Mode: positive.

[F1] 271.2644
strong (>30%): 57.0710 [C4H9+] 71.0865 [C5H11+] 103.0760 [C5H11O2+] 271.2632 [C17H35O2+ precursor]
medium (5-30%): 55.0553 [C4H7+] 69.0709 [C5H9+] 73.0656 [C4H9O+] 83.0864 [C6H11+] 85.1020 [C6H13+] 89.0605 95.0861 [C7H11+] 97.0653 [C6H9O+] 97.1019 [C7H13+] 109.1017 [C8H13+] 117.0914 [C6H13O2+] 125.0963 [C8H13O+] 131.1070 [C7H15O2+] 135.1171 [C10H15+]
weak (<5%): 59.0502 [C3H7O+] 67.0553 [C5H7+] 71.0502 [C4H7O+] 81.0706 [C6H9+] 83.0498 93.0706 [C7H9+] 107.0861 [C8H11+] 111.0807 [C7H11O+] 111.1176 [C8H15+] 115.0753 121.1018 [C9H13+] 123.1171 139.1126 149.1328 [C11H17+] 153.1273 163.1482 230.8499 251.1204
-> Likely formula C17H34O2 ([M+H]+, ion C17H35O2+). Confidence 0.99. Elutes at 26.0 min.
Chance of each structure for C17H34O2 [M+H]+: 0.38 Methyl hexadecanoate, CCCCCCCCCCCCCCCC(=O)OC; 0.62 none of these

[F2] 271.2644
strong (>30%): 57.0710 [C4H9+] 71.0865 [C5H11+] 103.0759 [C5H11O2+] 271.2632 [C17H35O2+ precursor]
medium (5-30%): 55.0553 [C4H7+] 69.0709 [C5H9+] 81.0706 [C6H9+] 83.0864 [C6H11+] 85.1022 [C6H13+] 89.0602 95.0862 [C7H11+] 97.0654 [C6H9O+] 97.1018 [C7H13+] 117.0915 [C6H13O2+] 131.1070 [C7H15O2+] 135.1169 [C10H15+]
weak (<5%): 59.0501 [C3H7O+] 64.9476 67.0552 [C5H7+] 71.0499 [C4H7O+] 73.0654 [C4H9O+] 83.0504 93.0705 [C7H9+] 105.0723 109.1016 [C8H13+] 111.0812 [C7H11O+] 111.1170 121.1013 [C9H13+] 125.0961 [C8H13O+] 139.1120 [C9H15O+] 145.1224 [C8H17O2+] 149.1323 163.1481 172.9185 173.1529 187.1701
-> Likely formula C17H34O2 ([M+H]+, ion C17H35O2+). Confidence 0.99. Elutes at 26.0 min.
Chance of each structure for C17H34O2 [M+H]+: 0.38 Methyl hexadecanoate, CCCCCCCCCCCCCCCC(=O)OC; 0.62 none of these

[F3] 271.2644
strong (>30%): 57.0710 [C4H9+] 71.0865 [C5H11+] 103.0759 [C5H11O2+] 271.2631 [C17H35O2+ precursor]
medium (5-30%): 55.0553 [C4H7+] 69.0708 [C5H9+] 73.0656 [C4H9O+] 81.0706 [C6H9+] 83.0863 [C6H11+] 85.1019 [C6H13+] 89.0602 95.0860 [C7H11+] 97.0654 [C6H9O+] 97.1018 [C7H13+] 111.0808 [C7H11O+] 117.0915 [C6H13O2+] 121.1014 [C9H13+] 131.1064 135.1168 [C10H15+] 139.1119 [C9H15O+]
weak (<5%): 59.0502 [C3H7O+] 67.0552 [C5H7+] 71.0501 [C4H7O+] 93.0700 [C7H9+] 101.0604 107.0860 [C8H11+] 109.1018 [C8H13+] 111.1170 115.0758 [C6H11O2+] 123.1169 [C9H15+] 125.0966 [C8H13O+] 145.1224 149.1324 [C11H17+] 153.1274 163.1480 173.1535
-> Likely formula C17H34O2 ([M+H]+, ion C17H35O2+). Likely class: Fatty Acyls. Confidence 0.99. Elutes at 26.0 min.
Chance of each structure for C17H34O2 [M+H]+: 0.38 Methyl hexadecanoate, CCCCCCCCCCCCCCCC(=O)OC; 0.62 none of these

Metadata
Source: Streptomyces coelicolor
Acquired on: Diones UltiMate 3000
Study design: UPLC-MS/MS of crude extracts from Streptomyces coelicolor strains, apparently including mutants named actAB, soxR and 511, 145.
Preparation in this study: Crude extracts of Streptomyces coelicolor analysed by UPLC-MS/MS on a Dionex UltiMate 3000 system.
Title: Streptomyces data August 2019
